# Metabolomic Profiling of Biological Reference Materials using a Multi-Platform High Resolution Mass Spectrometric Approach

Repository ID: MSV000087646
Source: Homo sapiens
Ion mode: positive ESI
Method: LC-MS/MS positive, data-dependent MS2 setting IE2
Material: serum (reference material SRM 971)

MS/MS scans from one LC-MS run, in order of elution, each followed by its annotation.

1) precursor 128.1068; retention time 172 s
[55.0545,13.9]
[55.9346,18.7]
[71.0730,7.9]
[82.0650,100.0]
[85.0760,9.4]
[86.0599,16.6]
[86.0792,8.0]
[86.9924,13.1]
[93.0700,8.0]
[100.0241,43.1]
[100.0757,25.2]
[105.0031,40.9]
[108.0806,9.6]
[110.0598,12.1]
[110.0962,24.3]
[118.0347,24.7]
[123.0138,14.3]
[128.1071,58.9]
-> The ion is C7H14NO+.
Peaks: m/z 55.0545 C4H7+ loss of C3H7NO | m/z 82.0650 C5H8N+ loss of C2H6O | m/z 86.0599 C4H8NO+ loss of C3H6 | m/z 93.0700 C7H9+ loss of H2O + NH3 | m/z 100.0757 C5H10NO+ loss of C2H4 | m/z 110.0962 C7H12N+ loss of H2O | m/z 128.1071 C7H14NO+ (precursor)
Structure candidates for C7H13NO [M+H]+, most likely first: 3-imino-5-methylhexan-2-one, CC(=O)C(=N)CC(C)C (0.11) | 1-(pyrrolidin-1-yl)propan-2-one, CC(=O)CN1CCCC1 (0.03) | other (0.86)

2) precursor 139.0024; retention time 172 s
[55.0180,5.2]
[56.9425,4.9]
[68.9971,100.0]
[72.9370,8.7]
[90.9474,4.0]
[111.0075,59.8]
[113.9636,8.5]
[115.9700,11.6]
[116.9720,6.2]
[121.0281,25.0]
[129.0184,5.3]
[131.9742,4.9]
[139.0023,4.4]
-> The ion is C6H3O4+. Another ion of the same compound would help confirm this.
Peaks: m/z 55.0180 C3H3O+ loss of C3O3 | m/z 68.9971 C3HO2+ loss of C3H2O2 | m/z 111.0075 C5H3O3+ loss of CO | m/z 139.0023 C6H3O4+ (precursor)

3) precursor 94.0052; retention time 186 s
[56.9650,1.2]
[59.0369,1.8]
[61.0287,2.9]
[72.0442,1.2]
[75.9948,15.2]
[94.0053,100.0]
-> Likely formula C2H4ClNO ([M+H]+, ion C2H5ClNO+).
Peaks: m/z 75.9948 C2H3ClN+ loss of H2O | m/z 94.0053 C2H5ClNO+ (precursor)
Structure candidates for C2H4ClNO [M+H]+, most likely first: Chloroacetamide, NC(=O)CCl (0.41) | N-chloroacetamide, CC(=O)NCl (0.20) | 2-amino-2-chloroacetaldehyde, NC(Cl)C=O (0.04) | other (0.35)

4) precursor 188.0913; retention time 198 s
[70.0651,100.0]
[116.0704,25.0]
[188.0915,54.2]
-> Likely formula C8H13NO4 ([M+H]+, ion C8H14NO4+). Likely class: Carboxylic acids and derivatives.
Peaks: m/z 70.0651 C4H8N+ | m/z 116.0704 C5H10NO2+ loss of C3H4O2 | m/z 188.0915 C8H14NO4+ (precursor)

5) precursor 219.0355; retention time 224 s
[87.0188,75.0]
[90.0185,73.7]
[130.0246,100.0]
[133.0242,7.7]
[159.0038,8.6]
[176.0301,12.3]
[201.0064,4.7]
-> Likely formula C5H6N4O6 ([M+H]+, ion C5H7N4O6+). Likely class: Carboxylic acids and derivatives.
Peaks: m/z 87.0188 C2H3N2O2+ | m/z 90.0185 C2H4NO3+ | m/z 130.0246 C3H4N3O3+ loss of C2H3NO3 | m/z 133.0242 C3H5N2O4+ loss of C2H2N2O2 | m/z 159.0038 C4H3N2O5+ loss of CH4N2O | m/z 176.0301 C4H6N3O5+ loss of HNCO
Structure candidates for C5H6N4O6 [M+H]+, most likely first: NC(=O)NC(=O)NC(=O)NC(=O)C(=O)O (in silico) (0.14) | other (0.86)

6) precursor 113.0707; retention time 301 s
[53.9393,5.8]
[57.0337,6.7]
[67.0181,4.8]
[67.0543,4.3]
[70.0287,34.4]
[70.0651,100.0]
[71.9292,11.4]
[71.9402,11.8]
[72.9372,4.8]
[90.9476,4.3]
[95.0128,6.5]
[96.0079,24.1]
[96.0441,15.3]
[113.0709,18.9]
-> The ion is C5H9N2O+.
Peaks: m/z 57.0337 C3H5O+ loss of C2H4N2 | m/z 67.0181 C4H3O+ loss of CH6N2 | m/z 70.0287 C3H4NO+ loss of C2H5N | m/z 70.0651 C4H8N+ loss of HNCO | m/z 96.0441 C5H6NO+ loss of NH3 | m/z 113.0709 C5H9N2O+ (precursor)
Structure candidates for C5H8N2O [M+H]+, most likely first: 4,5-dimethyl-1,5-dihydroimidazol-2-one, CC1=NC(=O)NC1C (0.28) | 4-methyl-5,6-dihydro-1H-pyrimidin-2-one, CC1=NC(=O)NCC1 (0.11) | 2,4-dimethyl-1,2-dihydroimidazol-5-one, CC1=NC(C)NC1=O (0.08) | 2-methyl-2,3-dihydro-1H-pyrimidin-4-one, CC1NC=CC(=O)N1 (0.06) | other (0.47)

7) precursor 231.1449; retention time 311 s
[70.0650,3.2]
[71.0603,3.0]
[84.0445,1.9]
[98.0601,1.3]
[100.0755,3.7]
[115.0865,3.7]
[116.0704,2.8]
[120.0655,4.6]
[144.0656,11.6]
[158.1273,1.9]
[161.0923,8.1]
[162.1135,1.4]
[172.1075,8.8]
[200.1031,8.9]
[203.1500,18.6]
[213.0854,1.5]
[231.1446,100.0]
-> Likely formula C9H18N4O3 ([M+H]+, ion C9H19N4O3+). Likely class: Carboxylic acids and derivatives.
Peaks: m/z 70.0650 C4H8N+ | m/z 71.0603 C3H7N2+ | m/z 84.0445 C4H6NO+ | m/z 98.0601 C5H8NO+ | m/z 100.0755 C5H10NO+ | m/z 115.0865 C5H11N2O+ | m/z 116.0704 C5H10NO2+ | m/z 120.0655 C4H10NO3+ | m/z 144.0656 C6H10NO3+ loss of C3H9N3 | m/z 161.0923 C6H13N2O3+ loss of C3H6N2 | m/z 172.1075 C7H14N3O2+ loss of C2H5NO | m/z 200.1031 C8H14N3O3+ loss of CH5N | m/z 203.1500 C8H19N4O2+ loss of CO | m/z 231.1446 C9H19N4O3+ (precursor)
Structure candidates for C9H18N4O3 [M+H]+, most likely first: CN=C(NC)NCCCC(NC=O)C(=O)O (in silico) (0.16) | other (0.84)

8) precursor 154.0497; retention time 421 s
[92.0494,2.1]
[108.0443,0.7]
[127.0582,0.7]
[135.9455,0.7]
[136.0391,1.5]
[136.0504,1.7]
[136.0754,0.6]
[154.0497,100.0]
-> Likely formula C7H7NO3 ([M+H]+, ion C7H8NO3+).
Peaks: m/z 92.0494 C6H6N+ loss of CH2O3 | m/z 108.0443 C6H6NO+ loss of CH2O2 | m/z 136.0391 C7H6NO2+ loss of H2O | m/z 154.0497 C7H8NO3+ (precursor)
Structure candidates for C7H7NO3 [M+H]+, most likely first: 4-hydroxy-5-iminocyclohexa-1,3-diene-1-carboxylic acid, N=C1CC(C(=O)O)=CC=C1O (0.14) | other (0.86)

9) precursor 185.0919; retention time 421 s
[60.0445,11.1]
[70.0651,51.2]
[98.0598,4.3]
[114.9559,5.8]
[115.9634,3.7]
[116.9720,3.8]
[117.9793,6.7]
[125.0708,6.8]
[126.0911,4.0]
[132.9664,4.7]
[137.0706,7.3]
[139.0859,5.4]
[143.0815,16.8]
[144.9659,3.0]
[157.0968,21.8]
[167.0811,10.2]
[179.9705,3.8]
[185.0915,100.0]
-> The ion is C8H13N2O3+. Likely class: Carboxylic acids and derivatives.
Peaks: m/z 60.0445 C2H6NO+ | m/z 70.0651 C4H8N+ | m/z 98.0598 C5H8NO+ loss of C3H5NO2 | m/z 125.0708 C6H9N2O+ loss of C2H4O2 | m/z 126.0911 C7H12NO+ loss of CHNO2 | m/z 137.0706 C7H9N2O+ loss of CH4O2 | m/z 139.0859 C7H11N2O+ loss of CH2O2 | m/z 143.0815 C6H11N2O2+ loss of C2H2O | m/z 157.0968 C7H13N2O2+ loss of CO | m/z 167.0811 C8H11N2O2+ loss of H2O | m/z 185.0915 C8H13N2O3+ (precursor)
Structure candidates for C8H12N2O3 [M+H]+, most likely first: O=C1NC(CO)C(=O)N2CCCC12 (0.47) | other (0.53)

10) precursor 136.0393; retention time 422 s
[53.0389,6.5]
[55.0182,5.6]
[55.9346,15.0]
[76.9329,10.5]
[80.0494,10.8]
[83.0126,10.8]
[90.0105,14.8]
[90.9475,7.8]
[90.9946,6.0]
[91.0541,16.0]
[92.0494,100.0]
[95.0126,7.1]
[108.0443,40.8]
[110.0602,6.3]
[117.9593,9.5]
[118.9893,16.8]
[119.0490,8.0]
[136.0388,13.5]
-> The ion is C7H6NO2+.
Peaks: m/z 53.0389 C4H5+ loss of C3HNO2 | m/z 55.0182 C3H3O+ loss of C4H3NO | m/z 80.0494 C5H6N+ loss of C2O2 | m/z 83.0126 C4H3O2+ loss of C3H3N | m/z 92.0494 C6H6N+ loss of CO2 | m/z 95.0126 C5H3O2+ loss of C2H3N | m/z 108.0443 C6H6NO+ loss of CO | m/z 136.0388 C7H6NO2+ (precursor)
Structure candidates for C7H5NO2 [M+H]+, most likely first: 1H-pyrano[3,2-b]pyrrol-5-one, O=c1ccc2[nH]ccc2o1 (0.13) | 2H-pyrano[3,4-c]pyrrol-4-one, O=c1occc2c[nH]cc12 (0.07) | O=c1ccc2c[nH]cc2o1 (in silico) (0.06) | 1H-pyrano[4,3-b]pyrrol-4-one, O=c1occc2[nH]ccc12 (0.05) | other (0.69)

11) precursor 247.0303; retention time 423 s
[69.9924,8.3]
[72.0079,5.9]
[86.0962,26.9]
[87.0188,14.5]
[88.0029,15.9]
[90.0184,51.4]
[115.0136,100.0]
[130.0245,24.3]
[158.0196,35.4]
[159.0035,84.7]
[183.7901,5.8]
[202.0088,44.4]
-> Ion C6H7N4O7+; neutral C6H6N4O7, RDBE 6; structure open.
Peaks: m/z 69.9924 C2NO2+ | m/z 72.0079 C2H2NO2+ | m/z 87.0188 C2H3N2O2+ | m/z 88.0029 C2H2NO3+ | m/z 90.0184 C2H4NO3+ | m/z 115.0136 C3H3N2O3+ | m/z 130.0245 C3H4N3O3+ | m/z 158.0196 C4H4N3O4+ loss of C2H3NO3 | m/z 159.0035 C4H3N2O5+ loss of C2H4N2O2 | m/z 202.0088 C5H4N3O6+ loss of CH3NO

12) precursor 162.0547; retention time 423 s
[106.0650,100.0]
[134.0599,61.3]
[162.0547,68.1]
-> The ion is C9H8NO2+.
Peaks: m/z 106.0650 C7H8N+ loss of C2O2 | m/z 134.0599 C8H8NO+ loss of CO | m/z 162.0547 C9H8NO2+ (precursor)
Structure candidates for C9H7NO2 [M+H]+, most likely first: 1-Methylisatin, CN1C(=O)C(=O)c2ccccc21 (0.41) | Cn1c2occc2c2ccoc21 (0.03) | other (0.56)
